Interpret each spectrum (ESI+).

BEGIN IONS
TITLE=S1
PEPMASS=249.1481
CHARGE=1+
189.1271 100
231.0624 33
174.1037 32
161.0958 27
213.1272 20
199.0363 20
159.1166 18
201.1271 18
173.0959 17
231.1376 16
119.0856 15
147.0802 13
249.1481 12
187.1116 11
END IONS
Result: Ion formula C15H21O3+; adduct and structure open. Estimated probability 1.00. Elutes at 3.5 min.
Peak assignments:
119.0856 = C9H11+
147.0802 = C10H11O+
159.1166 = C12H15+ loss of C3H6O3
161.0958 = C11H13O+ loss of C4H8O2
173.0959 = C12H13O+ loss of C3H8O2
174.1037 = C12H14O+•
187.1116 = C13H15O+ loss of C2H6O2
189.1271 = C13H17O+ loss of C2H4O2
201.1271 = C14H17O+ loss of CH4O2
213.1272 = C15H17O+ loss of 2 H2O
231.1376 = C15H19O2+ loss of H2O
249.1481 = C15H21O3+ (precursor)

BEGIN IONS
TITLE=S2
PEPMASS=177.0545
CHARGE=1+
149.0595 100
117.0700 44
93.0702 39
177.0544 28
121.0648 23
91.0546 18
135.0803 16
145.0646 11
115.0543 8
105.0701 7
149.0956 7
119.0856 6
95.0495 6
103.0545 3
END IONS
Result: Ion formula C10H9O3+; adduct and structure open. Likely class: Benzofurans. Estimated probability 1.00. Elutes at 3.5 min.
Peak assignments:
91.0546 = C7H7+ loss of C3H2O3
93.0702 = C7H9+ loss of C3O3
95.0495 = C6H7O+ loss of C4H2O2
105.0701 = C8H9+ loss of C2O3
115.0543 = C9H7+ loss of CH2O3
121.0648 = C8H9O+ loss of C2O2
149.0595 = C9H9O2+ loss of CO
177.0544 = C10H9O3+ (precursor)

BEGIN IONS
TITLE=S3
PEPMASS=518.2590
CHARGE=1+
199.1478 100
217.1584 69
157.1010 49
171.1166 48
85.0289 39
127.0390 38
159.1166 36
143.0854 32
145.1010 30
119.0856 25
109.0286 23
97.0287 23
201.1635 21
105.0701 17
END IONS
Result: C24H40NO11+; most likely C24H36O11 as [M+NH4]+. No structure assigned. Likely class: Prenol lipids. Estimated probability 1.00. Elutes at 3.6 min.
Peak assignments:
85.0289 = C4H5O2+
97.0287 = C5H5O2+
105.0701 = C8H9+
109.0286 = C6H5O2+
119.0856 = C9H11+
127.0390 = C6H7O3+
143.0854 = C11H11+
145.1010 = C11H13+
157.1010 = C12H13+
159.1166 = C12H15+
171.1166 = C13H15+
199.1478 = C15H19+
201.1635 = C15H21+
217.1584 = C15H21O+

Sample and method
Species: Stachytarpheta cayennensis
Acquired on: Q Exactive
Run details: material: plant; method: C18 reverse phase, positive mode, Q Exactive; latitude and longitude as deposited: 21.62 N, 158.01 W; extract: methanol-water (4:1)
Data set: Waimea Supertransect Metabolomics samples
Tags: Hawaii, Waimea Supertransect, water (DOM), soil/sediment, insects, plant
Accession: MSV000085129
